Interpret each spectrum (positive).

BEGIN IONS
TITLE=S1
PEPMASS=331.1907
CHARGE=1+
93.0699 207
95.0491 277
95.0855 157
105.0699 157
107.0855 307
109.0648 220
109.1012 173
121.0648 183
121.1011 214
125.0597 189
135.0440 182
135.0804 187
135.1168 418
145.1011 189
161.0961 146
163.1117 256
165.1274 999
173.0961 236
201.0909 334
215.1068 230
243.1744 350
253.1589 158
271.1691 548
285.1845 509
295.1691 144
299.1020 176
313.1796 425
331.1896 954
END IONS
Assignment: The ion is C20H27O4+. Confidence 1.00. Retention time: 7.7 min.
Peak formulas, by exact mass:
93.0699 = C7H9+
95.0491 = C6H7O+
95.0855 = C7H11+
105.0699 = C8H9+
107.0855 = C8H11+
109.0648 = C7H9O+
109.1012 = C8H13+
121.0648 = C8H9O+
125.0597 = C7H9O2+
135.0440 = C8H7O2+
135.0804 = C9H11O+
135.1168 = C10H15+
145.1011 = C11H13+
161.0961 = C11H13O+
163.1117 = C11H15O+
165.1274 = C11H17O+
173.0961 = C12H13O+
201.0909 = C13H13O2+
215.1068 = C14H15O2+
243.1744 = C17H23O+ (loss of C3H4O3)
253.1589 = C18H21O+ (loss of C2H6O3)
271.1691 = C18H23O2+ (loss of C2H4O2)
285.1845 = C19H25O2+ (loss of CH2O2)
295.1691 = C20H23O2+ (loss of 2 H2O)
313.1796 = C20H25O3+ (loss of H2O)
331.1896 = C20H27O4+ precursor

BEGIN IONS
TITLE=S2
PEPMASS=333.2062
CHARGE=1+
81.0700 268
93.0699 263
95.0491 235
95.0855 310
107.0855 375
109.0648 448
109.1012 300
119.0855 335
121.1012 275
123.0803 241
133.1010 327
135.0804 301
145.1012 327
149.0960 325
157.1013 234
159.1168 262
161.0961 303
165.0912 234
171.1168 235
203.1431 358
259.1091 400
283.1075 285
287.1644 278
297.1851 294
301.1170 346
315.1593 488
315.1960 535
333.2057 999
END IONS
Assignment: The ion is C20H29O4+. Confidence 1.00. Retention time: 7.6 min.
Peak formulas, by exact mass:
81.0700 = C6H9+
93.0699 = C7H9+
95.0491 = C6H7O+
95.0855 = C7H11+
107.0855 = C8H11+
109.0648 = C7H9O+
109.1012 = C8H13+
119.0855 = C9H11+
123.0803 = C8H11O+
133.1010 = C10H13+
135.0804 = C9H11O+
145.1012 = C11H13+
149.0960 = C10H13O+
157.1013 = C12H13+
159.1168 = C12H15+
161.0961 = C11H13O+
165.0912 = C10H13O2+
171.1168 = C13H15+
203.1431 = C14H19O+
287.1644 = C18H23O3+ (loss of C2H6O)
297.1851 = C20H25O2+ (loss of 2 H2O)
315.1960 = C20H27O3+ (loss of H2O)
333.2057 = C20H29O4+ precursor

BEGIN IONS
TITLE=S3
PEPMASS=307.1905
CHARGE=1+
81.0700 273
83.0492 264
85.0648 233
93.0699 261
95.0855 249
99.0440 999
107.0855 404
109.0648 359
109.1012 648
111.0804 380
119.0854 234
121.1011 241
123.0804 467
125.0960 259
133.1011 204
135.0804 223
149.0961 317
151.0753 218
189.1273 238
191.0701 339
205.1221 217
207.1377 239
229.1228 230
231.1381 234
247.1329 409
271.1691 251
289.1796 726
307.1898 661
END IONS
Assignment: The ion is C18H27O4+. Confidence 1.00. Retention time: 7.5 min.
Peak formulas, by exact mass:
81.0700 = C6H9+
83.0492 = C5H7O+
85.0648 = C5H9O+
93.0699 = C7H9+
95.0855 = C7H11+
99.0440 = C5H7O2+
107.0855 = C8H11+
109.0648 = C7H9O+
109.1012 = C8H13+
111.0804 = C7H11O+
119.0854 = C9H11+
123.0804 = C8H11O+
125.0960 = C8H13O+
133.1011 = C10H13+
135.0804 = C9H11O+
149.0961 = C10H13O+
151.0753 = C9H11O2+
189.1273 = C13H17O+
191.0701 = C11H11O3+
205.1221 = C13H17O2+
207.1377 = C13H19O2+
229.1228 = C15H17O2+ (loss of C3H10O2)
231.1381 = C15H19O2+ (loss of C3H8O2)
247.1329 = C15H19O3+ (loss of C3H8O)
271.1691 = C18H23O2+ (loss of 2 H2O)
289.1796 = C18H25O3+ (loss of H2O)
307.1898 = C18H27O4+ precursor

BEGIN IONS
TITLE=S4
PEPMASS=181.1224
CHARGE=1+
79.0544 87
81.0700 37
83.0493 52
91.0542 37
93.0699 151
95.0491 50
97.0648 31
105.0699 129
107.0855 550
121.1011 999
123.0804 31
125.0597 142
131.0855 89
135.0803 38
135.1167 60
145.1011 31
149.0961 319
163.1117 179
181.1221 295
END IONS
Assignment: The ion is C11H17O2+. Confidence 1.00. Retention time: 7.6 min.
Peak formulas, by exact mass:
79.0544 = C6H7+
83.0493 = C5H7O+ (loss of C6H10O)
93.0699 = C7H9+ (loss of C4H8O2)
95.0491 = C6H7O+ (loss of C5H10O)
105.0699 = C8H9+ (loss of C3H8O2)
107.0855 = C8H11+ (loss of C3H6O2)
125.0597 = C7H9O2+ (loss of C4H8)
131.0855 = C10H11+ (loss of CH6O2)
135.1167 = C10H15+ (loss of CH2O2)
149.0961 = C10H13O+ (loss of CH4O)
163.1117 = C11H15O+ (loss of H2O)
181.1221 = C11H17O2+ precursor

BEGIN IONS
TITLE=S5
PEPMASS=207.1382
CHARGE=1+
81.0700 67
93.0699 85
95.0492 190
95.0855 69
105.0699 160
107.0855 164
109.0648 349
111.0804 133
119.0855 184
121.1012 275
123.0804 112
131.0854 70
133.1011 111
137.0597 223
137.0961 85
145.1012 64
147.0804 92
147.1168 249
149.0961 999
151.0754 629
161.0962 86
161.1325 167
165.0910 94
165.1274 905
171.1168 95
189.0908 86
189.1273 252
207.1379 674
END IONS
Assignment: The ion is C13H19O2+. Confidence 1.00. Retention time: 7.6 min.
Peak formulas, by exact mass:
81.0700 = C6H9+
93.0699 = C7H9+
95.0492 = C6H7O+
95.0855 = C7H11+
105.0699 = C8H9+
107.0855 = C8H11+
109.0648 = C7H9O+ (loss of C6H10O)
111.0804 = C7H11O+ (loss of C6H8O)
119.0855 = C9H11+ (loss of C4H8O2)
123.0804 = C8H11O+ (loss of C5H8O)
131.0854 = C10H11+ (loss of C3H8O2)
133.1011 = C10H13+ (loss of C3H6O2)
137.0597 = C8H9O2+ (loss of C5H10)
137.0961 = C9H13O+ (loss of C4H6O)
145.1012 = C11H13+ (loss of C2H6O2)
147.0804 = C10H11O+ (loss of C3H8O)
147.1168 = C11H15+ (loss of C2H4O2)
149.0961 = C10H13O+ (loss of C3H6O)
151.0754 = C9H11O2+ (loss of C4H8)
161.0962 = C11H13O+ (loss of C2H6O)
161.1325 = C12H17+ (loss of CH2O2)
165.0910 = C10H13O2+ (loss of C3H6)
165.1274 = C11H17O+ (loss of C2H2O)
171.1168 = C13H15+ (loss of 2 H2O)
189.1273 = C13H17O+ (loss of H2O)
207.1379 = C13H19O2+ precursor

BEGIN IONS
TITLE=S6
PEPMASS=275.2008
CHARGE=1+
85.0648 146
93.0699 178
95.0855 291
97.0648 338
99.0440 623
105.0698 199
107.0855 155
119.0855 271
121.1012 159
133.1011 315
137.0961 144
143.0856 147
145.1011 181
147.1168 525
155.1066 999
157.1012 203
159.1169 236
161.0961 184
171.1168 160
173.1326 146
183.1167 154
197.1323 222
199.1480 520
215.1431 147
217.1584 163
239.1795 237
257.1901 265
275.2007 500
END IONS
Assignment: The ion is C18H27O2+. Confidence 1.00. Retention time: 7.7 min.
Peak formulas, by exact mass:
85.0648 = C5H9O+
93.0699 = C7H9+
95.0855 = C7H11+
97.0648 = C6H9O+
99.0440 = C5H7O2+
105.0698 = C8H9+
107.0855 = C8H11+
119.0855 = C9H11+
133.1011 = C10H13+
137.0961 = C9H13O+
143.0856 = C11H11+
145.1011 = C11H13+
147.1168 = C11H15+
155.1066 = C9H15O2+
157.1012 = C12H13+
159.1169 = C12H15+
161.0961 = C11H13O+
171.1168 = C13H15+
173.1326 = C13H17+
197.1323 = C15H17+ (loss of C3H10O2)
199.1480 = C15H19+ (loss of C3H8O2)
215.1431 = C15H19O+ (loss of C3H8O)
217.1584 = C15H21O+ (loss of C3H6O)
239.1795 = C18H23+ (loss of 2 H2O)
257.1901 = C18H25O+ (loss of H2O)
275.2007 = C18H27O2+ precursor

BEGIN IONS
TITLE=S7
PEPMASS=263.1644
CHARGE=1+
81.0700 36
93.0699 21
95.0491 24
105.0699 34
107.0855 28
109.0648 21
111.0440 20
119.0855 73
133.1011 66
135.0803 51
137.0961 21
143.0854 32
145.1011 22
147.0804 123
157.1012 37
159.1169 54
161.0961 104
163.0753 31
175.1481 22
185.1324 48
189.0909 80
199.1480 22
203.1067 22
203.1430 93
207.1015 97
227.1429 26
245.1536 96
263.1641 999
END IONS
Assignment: The ion is C16H23O3+. Confidence 1.00. Retention time: 7.6 min.
Peak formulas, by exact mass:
81.0700 = C6H9+
93.0699 = C7H9+
95.0491 = C6H7O+
105.0699 = C8H9+
107.0855 = C8H11+
109.0648 = C7H9O+
111.0440 = C6H7O2+
119.0855 = C9H11+
133.1011 = C10H13+
135.0803 = C9H11O+
137.0961 = C9H13O+
143.0854 = C11H11+
145.1011 = C11H13+
147.0804 = C10H11O+
157.1012 = C12H13+
159.1169 = C12H15+
161.0961 = C11H13O+
163.0753 = C10H11O2+
175.1481 = C13H19+ (loss of C3H4O3)
185.1324 = C14H17+ (loss of C2H6O3)
189.0909 = C12H13O2+ (loss of C4H10O)
199.1480 = C15H19+ (loss of CH2O2 + H2O)
203.1067 = C13H15O2+ (loss of C3H8O)
203.1430 = C14H19O+ (loss of C2H4O2)
207.1015 = C12H15O3+ (loss of C4H8)
227.1429 = C16H19O+ (loss of 2 H2O)
245.1536 = C16H21O2+ (loss of H2O)
263.1641 = C16H23O3+ precursor

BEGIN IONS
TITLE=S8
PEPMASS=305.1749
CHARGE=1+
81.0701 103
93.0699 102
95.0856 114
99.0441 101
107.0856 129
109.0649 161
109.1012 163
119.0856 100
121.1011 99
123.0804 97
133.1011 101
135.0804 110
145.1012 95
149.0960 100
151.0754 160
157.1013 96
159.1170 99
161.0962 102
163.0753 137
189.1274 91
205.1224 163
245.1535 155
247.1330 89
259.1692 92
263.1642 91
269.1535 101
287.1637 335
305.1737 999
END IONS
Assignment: The ion is C18H25O4+. Confidence 1.00. Retention time: 7.7 min.
Peak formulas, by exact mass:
81.0701 = C6H9+
93.0699 = C7H9+
95.0856 = C7H11+
99.0441 = C5H7O2+
107.0856 = C8H11+
109.0649 = C7H9O+
109.1012 = C8H13+
119.0856 = C9H11+
123.0804 = C8H11O+
133.1011 = C10H13+
135.0804 = C9H11O+
145.1012 = C11H13+
149.0960 = C10H13O+
151.0754 = C9H11O2+
157.1013 = C12H13+
159.1170 = C12H15+
161.0962 = C11H13O+
163.0753 = C10H11O2+
189.1274 = C13H17O+
205.1224 = C13H17O2+
245.1535 = C16H21O2+ (loss of C2H4O2)
247.1330 = C15H19O3+ (loss of C3H6O)
259.1692 = C17H23O2+ (loss of CH2O2)
263.1642 = C16H23O3+ (loss of C2H2O)
269.1535 = C18H21O2+ (loss of 2 H2O)
287.1637 = C18H23O3+ (loss of H2O)
305.1737 = C18H25O4+ precursor

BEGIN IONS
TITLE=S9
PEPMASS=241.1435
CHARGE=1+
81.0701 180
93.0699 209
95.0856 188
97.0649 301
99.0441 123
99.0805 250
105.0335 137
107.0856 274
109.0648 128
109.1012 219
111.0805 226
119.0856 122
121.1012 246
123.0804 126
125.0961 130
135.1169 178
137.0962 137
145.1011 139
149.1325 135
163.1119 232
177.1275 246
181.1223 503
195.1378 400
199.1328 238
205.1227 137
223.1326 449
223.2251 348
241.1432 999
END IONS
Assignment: Ion C13H21O4+, likely [M+H]+ of C13H20O4; structure open. Confidence 0.72. Retention time: 7.5 min.
Peak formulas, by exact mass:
81.0701 = C6H9+
93.0699 = C7H9+
95.0856 = C7H11+
97.0649 = C6H9O+
99.0441 = C5H7O2+
99.0805 = C6H11O+
105.0335 = C7H5O+
107.0856 = C8H11+
109.0648 = C7H9O+
109.1012 = C8H13+
111.0805 = C7H11O+
119.0856 = C9H11+
123.0804 = C8H11O+
125.0961 = C8H13O+
135.1169 = C10H15+
137.0962 = C9H13O+
145.1011 = C11H13+ (loss of C2H8O4)
149.1325 = C11H17+ (loss of C2H4O4)
163.1119 = C11H15O+ (loss of C2H6O3)
177.1275 = C12H17O+ (loss of CH2O2 + H2O)
181.1223 = C11H17O2+ (loss of C2H4O2)
195.1378 = C12H19O2+ (loss of CH2O2)
199.1328 = C11H19O3+ (loss of C2H2O)
205.1227 = C13H17O2+ (loss of 2 H2O)
223.1326 = C13H19O3+ (loss of H2O)
241.1432 = C13H21O4+ precursor

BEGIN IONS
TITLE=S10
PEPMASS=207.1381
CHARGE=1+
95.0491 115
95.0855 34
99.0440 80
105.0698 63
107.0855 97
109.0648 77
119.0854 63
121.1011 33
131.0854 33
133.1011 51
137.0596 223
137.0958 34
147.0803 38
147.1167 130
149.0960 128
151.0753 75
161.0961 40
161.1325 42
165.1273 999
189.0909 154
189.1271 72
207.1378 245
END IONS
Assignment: The ion is C13H19O2+. Confidence 1.00. Retention time: 7.7 min.
Peak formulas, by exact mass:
95.0491 = C6H7O+
99.0440 = C5H7O2+
105.0698 = C8H9+
107.0855 = C8H11+
109.0648 = C7H9O+ (loss of C6H10O)
119.0854 = C9H11+ (loss of C4H8O2)
133.1011 = C10H13+ (loss of C3H6O2)
137.0596 = C8H9O2+ (loss of C5H10)
147.1167 = C11H15+ (loss of C2H4O2)
149.0960 = C10H13O+ (loss of C3H6O)
151.0753 = C9H11O2+ (loss of C4H8)
161.0961 = C11H13O+ (loss of C2H6O)
161.1325 = C12H17+ (loss of CH2O2)
165.1273 = C11H17O+ (loss of C2H2O)
189.1271 = C13H17O+ (loss of H2O)
207.1378 = C13H19O2+ precursor

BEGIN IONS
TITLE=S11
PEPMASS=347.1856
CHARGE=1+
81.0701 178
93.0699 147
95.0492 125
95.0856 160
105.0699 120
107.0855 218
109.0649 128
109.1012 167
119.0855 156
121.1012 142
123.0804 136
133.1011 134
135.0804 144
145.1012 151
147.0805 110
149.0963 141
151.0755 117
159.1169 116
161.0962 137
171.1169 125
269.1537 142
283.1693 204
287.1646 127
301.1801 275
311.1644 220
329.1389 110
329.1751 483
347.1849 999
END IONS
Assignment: The ion is C20H27O5+. Confidence 1.00. Retention time: 7.7 min.
Peak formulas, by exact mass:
81.0701 = C6H9+
93.0699 = C7H9+
95.0492 = C6H7O+
95.0856 = C7H11+
105.0699 = C8H9+
107.0855 = C8H11+
109.0649 = C7H9O+
109.1012 = C8H13+
119.0855 = C9H11+
123.0804 = C8H11O+
133.1011 = C10H13+
135.0804 = C9H11O+
145.1012 = C11H13+
147.0805 = C10H11O+
149.0963 = C10H13O+
151.0755 = C9H11O2+
159.1169 = C12H15+
161.0962 = C11H13O+
171.1169 = C13H15+
269.1537 = C18H21O2+ (loss of C2H6O3)
283.1693 = C19H23O2+ (loss of CH2O2 + H2O)
287.1646 = C18H23O3+ (loss of C2H4O2)
301.1801 = C19H25O3+ (loss of CH2O2)
311.1644 = C20H23O3+ (loss of 2 H2O)
329.1751 = C20H25O4+ (loss of H2O)
347.1849 = C20H27O5+ precursor

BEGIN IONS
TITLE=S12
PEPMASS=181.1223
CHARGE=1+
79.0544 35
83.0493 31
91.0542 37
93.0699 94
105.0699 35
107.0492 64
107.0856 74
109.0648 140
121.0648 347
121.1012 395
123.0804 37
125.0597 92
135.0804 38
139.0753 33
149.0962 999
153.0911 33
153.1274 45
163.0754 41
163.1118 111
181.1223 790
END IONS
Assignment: The ion is C11H17O2+. Confidence 1.00. Retention time: 7.7 min.
Peak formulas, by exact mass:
93.0699 = C7H9+ (loss of C4H8O2)
107.0492 = C7H7O+ (loss of C4H10O)
107.0856 = C8H11+ (loss of C3H6O2)
109.0648 = C7H9O+ (loss of C4H8O)
121.0648 = C8H9O+ (loss of C3H8O)
125.0597 = C7H9O2+ (loss of C4H8)
149.0962 = C10H13O+ (loss of CH4O)
153.1274 = C10H17O+ (loss of CO)
163.1118 = C11H15O+ (loss of H2O)
181.1223 = C11H17O2+ precursor

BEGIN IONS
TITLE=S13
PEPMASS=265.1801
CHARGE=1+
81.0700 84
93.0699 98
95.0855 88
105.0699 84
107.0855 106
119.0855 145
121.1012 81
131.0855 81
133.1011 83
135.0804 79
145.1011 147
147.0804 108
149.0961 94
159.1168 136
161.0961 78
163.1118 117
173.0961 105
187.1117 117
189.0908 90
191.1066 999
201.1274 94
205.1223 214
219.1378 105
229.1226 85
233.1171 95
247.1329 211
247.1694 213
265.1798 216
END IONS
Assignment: The ion is C16H25O3+. Confidence 1.00. Retention time: 7.7 min.
Peak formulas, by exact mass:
81.0700 = C6H9+
93.0699 = C7H9+
95.0855 = C7H11+
105.0699 = C8H9+
107.0855 = C8H11+
119.0855 = C9H11+
131.0855 = C10H11+
133.1011 = C10H13+
135.0804 = C9H11O+
145.1011 = C11H13+
147.0804 = C10H11O+
149.0961 = C10H13O+
159.1168 = C12H15+
161.0961 = C11H13O+
163.1118 = C11H15O+
187.1117 = C13H15O+ (loss of C3H10O2)
191.1066 = C12H15O2+ (loss of C4H10O)
201.1274 = C14H17O+ (loss of C2H8O2)
205.1223 = C13H17O2+ (loss of C3H8O)
219.1378 = C14H19O2+ (loss of C2H6O)
247.1694 = C16H23O2+ (loss of H2O)
265.1798 = C16H25O3+ precursor

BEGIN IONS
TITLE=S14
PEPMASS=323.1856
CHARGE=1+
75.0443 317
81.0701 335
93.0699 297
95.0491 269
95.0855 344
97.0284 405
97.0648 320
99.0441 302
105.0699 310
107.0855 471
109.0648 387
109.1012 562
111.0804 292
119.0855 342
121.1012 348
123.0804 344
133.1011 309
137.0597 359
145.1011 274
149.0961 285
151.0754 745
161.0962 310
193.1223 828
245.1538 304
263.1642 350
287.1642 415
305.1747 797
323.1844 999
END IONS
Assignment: The ion is C18H27O5+. Confidence 1.00. Retention time: 7.6 min.
Peak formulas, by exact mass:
75.0443 = C3H7O2+
81.0701 = C6H9+
93.0699 = C7H9+
95.0491 = C6H7O+
95.0855 = C7H11+
97.0284 = C5H5O2+
97.0648 = C6H9O+
99.0441 = C5H7O2+
105.0699 = C8H9+
107.0855 = C8H11+
109.0648 = C7H9O+
109.1012 = C8H13+
111.0804 = C7H11O+
119.0855 = C9H11+
123.0804 = C8H11O+
133.1011 = C10H13+
137.0597 = C8H9O2+
145.1011 = C11H13+
149.0961 = C10H13O+
151.0754 = C9H11O2+
161.0962 = C11H13O+
193.1223 = C12H17O2+
245.1538 = C16H21O2+ (loss of C2H6O3)
263.1642 = C16H23O3+ (loss of C2H4O2)
287.1642 = C18H23O3+ (loss of 2 H2O)
305.1747 = C18H25O4+ (loss of H2O)
323.1844 = C18H27O5+ precursor

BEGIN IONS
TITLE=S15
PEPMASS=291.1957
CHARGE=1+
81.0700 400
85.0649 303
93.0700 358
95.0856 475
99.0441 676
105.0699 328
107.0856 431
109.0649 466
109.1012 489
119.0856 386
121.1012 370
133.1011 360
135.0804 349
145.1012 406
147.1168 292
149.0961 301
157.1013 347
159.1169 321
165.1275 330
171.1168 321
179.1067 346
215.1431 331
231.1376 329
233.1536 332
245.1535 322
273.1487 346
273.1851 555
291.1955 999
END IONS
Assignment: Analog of nandrolone (CC12CCC3C4=C(CCC3C1CCC2O)CC(=O)CC4); mass difference +15.9949, +O. 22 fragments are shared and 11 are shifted. That gives C18H26O3 ([M+H]+). The link is tentative. Retention time: 7.6 min.
Peak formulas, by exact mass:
81.0700 = C6H9+
93.0700 = C7H9+
95.0856 = C7H11+
99.0441 = C5H7O2+
105.0699 = C8H9+
107.0856 = C8H11+
109.0649 = C7H9O+
109.1012 = C8H13+
119.0856 = C9H11+
133.1011 = C10H13+
135.0804 = C9H11O+
145.1012 = C11H13+
147.1168 = C11H15+
149.0961 = C10H13O+
157.1013 = C12H13+
159.1169 = C12H15+
165.1275 = C11H17O+
171.1168 = C13H15+
179.1067 = C11H15O2+
215.1431 = C15H19O+ (loss of C3H8O2)
273.1851 = C18H25O2+ (loss of H2O)
291.1955 = C18H27O3+ precursor

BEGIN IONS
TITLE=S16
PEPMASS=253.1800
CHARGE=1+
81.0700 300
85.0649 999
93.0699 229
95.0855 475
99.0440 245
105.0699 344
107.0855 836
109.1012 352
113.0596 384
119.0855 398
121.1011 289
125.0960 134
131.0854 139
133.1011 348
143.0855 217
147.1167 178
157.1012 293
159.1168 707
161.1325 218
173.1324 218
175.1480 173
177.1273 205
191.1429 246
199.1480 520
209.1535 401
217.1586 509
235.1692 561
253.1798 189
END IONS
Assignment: The ion is C15H25O3+. Confidence 1.00. Retention time: 7.7 min.
Peak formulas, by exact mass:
81.0700 = C6H9+
85.0649 = C5H9O+
93.0699 = C7H9+
95.0855 = C7H11+
99.0440 = C5H7O2+
105.0699 = C8H9+
107.0855 = C8H11+
109.1012 = C8H13+
113.0596 = C6H9O2+
119.0855 = C9H11+
125.0960 = C8H13O+
131.0854 = C10H11+
133.1011 = C10H13+
147.1167 = C11H15+
157.1012 = C12H13+ (loss of C3H12O3)
159.1168 = C12H15+ (loss of C3H10O3)
161.1325 = C12H17+ (loss of C3H8O3)
173.1324 = C13H17+ (loss of C2H8O3)
175.1480 = C13H19+ (loss of C2H6O3)
177.1273 = C12H17O+ (loss of C3H8O2)
191.1429 = C13H19O+ (loss of C2H6O2)
199.1480 = C15H19+ (loss of 3 H2O)
209.1535 = C13H21O2+ (loss of C2H4O)
217.1586 = C15H21O+ (loss of 2 H2O)
235.1692 = C15H23O2+ (loss of H2O)
253.1798 = C15H25O3+ precursor

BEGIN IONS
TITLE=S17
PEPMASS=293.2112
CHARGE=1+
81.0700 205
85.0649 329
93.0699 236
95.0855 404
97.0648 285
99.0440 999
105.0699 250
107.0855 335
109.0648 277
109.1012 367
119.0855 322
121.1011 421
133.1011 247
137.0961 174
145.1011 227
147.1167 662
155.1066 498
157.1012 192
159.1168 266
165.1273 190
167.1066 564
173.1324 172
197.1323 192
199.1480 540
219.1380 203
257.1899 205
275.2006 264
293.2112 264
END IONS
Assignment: The ion is C18H29O3+. Confidence 1.00. Retention time: 7.7 min.
Peak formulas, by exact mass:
81.0700 = C6H9+
85.0649 = C5H9O+
93.0699 = C7H9+
95.0855 = C7H11+
97.0648 = C6H9O+
99.0440 = C5H7O2+
105.0699 = C8H9+
107.0855 = C8H11+
109.0648 = C7H9O+
109.1012 = C8H13+
119.0855 = C9H11+
133.1011 = C10H13+
137.0961 = C9H13O+
145.1011 = C11H13+
147.1167 = C11H15+
155.1066 = C9H15O2+
157.1012 = C12H13+
159.1168 = C12H15+
165.1273 = C11H17O+
167.1066 = C10H15O2+
173.1324 = C13H17+
197.1323 = C15H17+ (loss of C3H12O3)
199.1480 = C15H19+ (loss of C3H10O3)
219.1380 = C14H19O2+ (loss of C4H10O)
257.1899 = C18H25O+ (loss of 2 H2O)
275.2006 = C18H27O2+ (loss of H2O)
293.2112 = C18H29O3+ precursor

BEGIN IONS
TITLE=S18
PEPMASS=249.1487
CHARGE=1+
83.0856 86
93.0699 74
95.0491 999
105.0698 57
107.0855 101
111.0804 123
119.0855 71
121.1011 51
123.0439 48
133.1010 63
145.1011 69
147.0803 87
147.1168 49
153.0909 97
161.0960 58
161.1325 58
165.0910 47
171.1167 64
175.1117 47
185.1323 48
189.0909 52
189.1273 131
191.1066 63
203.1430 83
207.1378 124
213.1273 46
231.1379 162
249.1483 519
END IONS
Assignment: The ion is C15H21O3+. Confidence 1.00. Retention time: 7.7 min.
Peak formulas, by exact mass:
83.0856 = C6H11+
93.0699 = C7H9+
95.0491 = C6H7O+
105.0698 = C8H9+
107.0855 = C8H11+
111.0804 = C7H11O+
119.0855 = C9H11+
123.0439 = C7H7O2+
133.1010 = C10H13+
145.1011 = C11H13+
147.0803 = C10H11O+
147.1168 = C11H15+
153.0909 = C9H13O2+ (loss of C6H8O)
161.0960 = C11H13O+ (loss of C4H8O2)
161.1325 = C12H17+ (loss of C3H4O3)
165.0910 = C10H13O2+ (loss of C5H8O)
171.1167 = C13H15+ (loss of C2H6O3)
175.1117 = C12H15O+ (loss of C3H6O2)
185.1323 = C14H17+ (loss of CH2O2 + H2O)
189.0909 = C12H13O2+ (loss of C3H8O)
189.1273 = C13H17O+ (loss of C2H4O2)
191.1066 = C12H15O2+ (loss of C3H6O)
203.1430 = C14H19O+ (loss of CH2O2)
207.1378 = C13H19O2+ (loss of C2H2O)
213.1273 = C15H17O+ (loss of 2 H2O)
231.1379 = C15H19O2+ (loss of H2O)
249.1483 = C15H21O3+ precursor

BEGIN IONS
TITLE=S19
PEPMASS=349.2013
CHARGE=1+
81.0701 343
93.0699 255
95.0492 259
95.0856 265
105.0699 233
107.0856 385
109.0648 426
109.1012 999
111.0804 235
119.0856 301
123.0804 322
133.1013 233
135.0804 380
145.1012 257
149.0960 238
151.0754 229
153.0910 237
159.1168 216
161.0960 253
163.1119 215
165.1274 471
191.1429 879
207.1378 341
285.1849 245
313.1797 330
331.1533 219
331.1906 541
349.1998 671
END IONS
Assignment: The ion is C20H29O5+. Confidence 1.00. Retention time: 7.6 min.
Peak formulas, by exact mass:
81.0701 = C6H9+
93.0699 = C7H9+
95.0492 = C6H7O+
95.0856 = C7H11+
105.0699 = C8H9+
107.0856 = C8H11+
109.0648 = C7H9O+
109.1012 = C8H13+
111.0804 = C7H11O+
119.0856 = C9H11+
123.0804 = C8H11O+
133.1013 = C10H13+
135.0804 = C9H11O+
145.1012 = C11H13+
149.0960 = C10H13O+
151.0754 = C9H11O2+
153.0910 = C9H13O2+
159.1168 = C12H15+
161.0960 = C11H13O+
163.1119 = C11H15O+
165.1274 = C11H17O+
191.1429 = C13H19O+
207.1378 = C13H19O2+
285.1849 = C19H25O2+ (loss of CH2O2 + H2O)
313.1797 = C20H25O3+ (loss of 2 H2O)
331.1906 = C20H27O4+ (loss of H2O)
349.1998 = C20H29O5+ precursor

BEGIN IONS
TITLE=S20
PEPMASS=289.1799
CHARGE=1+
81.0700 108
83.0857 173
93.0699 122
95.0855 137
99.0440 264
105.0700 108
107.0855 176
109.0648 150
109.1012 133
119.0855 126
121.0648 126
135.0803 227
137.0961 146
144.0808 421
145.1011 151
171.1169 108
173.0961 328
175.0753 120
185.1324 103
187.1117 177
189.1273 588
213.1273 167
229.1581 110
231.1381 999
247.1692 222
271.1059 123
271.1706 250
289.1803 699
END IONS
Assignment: The ion is C18H25O3+. Confidence 0.99. Retention time: 7.7 min.
Peak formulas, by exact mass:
81.0700 = C6H9+
83.0857 = C6H11+
93.0699 = C7H9+
95.0855 = C7H11+
99.0440 = C5H7O2+
105.0700 = C8H9+
107.0855 = C8H11+
109.0648 = C7H9O+
109.1012 = C8H13+
119.0855 = C9H11+
121.0648 = C8H9O+
135.0803 = C9H11O+
137.0961 = C9H13O+
145.1011 = C11H13+
171.1169 = C13H15+
173.0961 = C12H13O+
175.0753 = C11H11O2+
185.1324 = C14H17+
187.1117 = C13H15O+
189.1273 = C13H17O+
213.1273 = C15H17O+ (loss of C3H8O2)
229.1581 = C16H21O+ (loss of C2H4O2)
231.1381 = C15H19O2+ (loss of C3H6O)
247.1692 = C16H23O2+ (loss of C2H2O)
289.1803 = C18H25O3+ precursor

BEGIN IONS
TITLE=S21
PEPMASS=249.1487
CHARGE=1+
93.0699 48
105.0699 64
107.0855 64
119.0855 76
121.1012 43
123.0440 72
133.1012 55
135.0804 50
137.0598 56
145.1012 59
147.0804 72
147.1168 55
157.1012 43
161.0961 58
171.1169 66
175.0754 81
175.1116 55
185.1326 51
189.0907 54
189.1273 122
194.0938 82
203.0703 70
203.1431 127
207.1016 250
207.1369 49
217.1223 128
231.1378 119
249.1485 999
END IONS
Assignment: Ion C15H21O3+, likely [M+H]+ of C15H20O3; structure open. Confidence 0.73. Retention time: 7.6 min.
Peak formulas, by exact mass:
93.0699 = C7H9+
105.0699 = C8H9+
107.0855 = C8H11+
119.0855 = C9H11+
123.0440 = C7H7O2+
133.1012 = C10H13+
135.0804 = C9H11O+
137.0598 = C8H9O2+
145.1012 = C11H13+
147.0804 = C10H11O+
147.1168 = C11H15+
157.1012 = C12H13+ (loss of C3H8O3)
161.0961 = C11H13O+ (loss of C4H8O2)
171.1169 = C13H15+ (loss of C2H6O3)
175.0754 = C11H11O2+ (loss of C4H10O)
175.1116 = C12H15O+ (loss of C3H6O2)
185.1326 = C14H17+ (loss of CH2O2 + H2O)
189.0907 = C12H13O2+ (loss of C3H8O)
189.1273 = C13H17O+ (loss of C2H4O2)
194.0938 = C11H14O3+•
203.1431 = C14H19O+ (loss of CH2O2)
207.1016 = C12H15O3+ (loss of C3H6)
217.1223 = C14H17O2+ (loss of CH4O)
231.1378 = C15H19O2+ (loss of H2O)
249.1485 = C15H21O3+ precursor

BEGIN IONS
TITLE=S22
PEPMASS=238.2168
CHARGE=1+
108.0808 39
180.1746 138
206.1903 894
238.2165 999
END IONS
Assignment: The ion is C15H28NO+. Confidence 1.00. Retention time: 7.6 min.
Peak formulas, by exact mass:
108.0808 = C7H10N+
180.1746 = C12H22N+ (loss of C3H6O)
206.1903 = C14H24N+ (loss of CH4O)
238.2165 = C15H28NO+ precursor

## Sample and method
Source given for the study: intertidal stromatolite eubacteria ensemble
Acquired on: Q Exactive
Site: S10
Method: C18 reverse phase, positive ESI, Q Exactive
Setting: stromatolite barrage pool
Material: pool water (dissolved organic matter)
Extract: methanol (100%)
Study: South African (Nov 2018) stromatolites Dissolved Organic Matter analysis of Schoenmakerskop barrage pool
Repository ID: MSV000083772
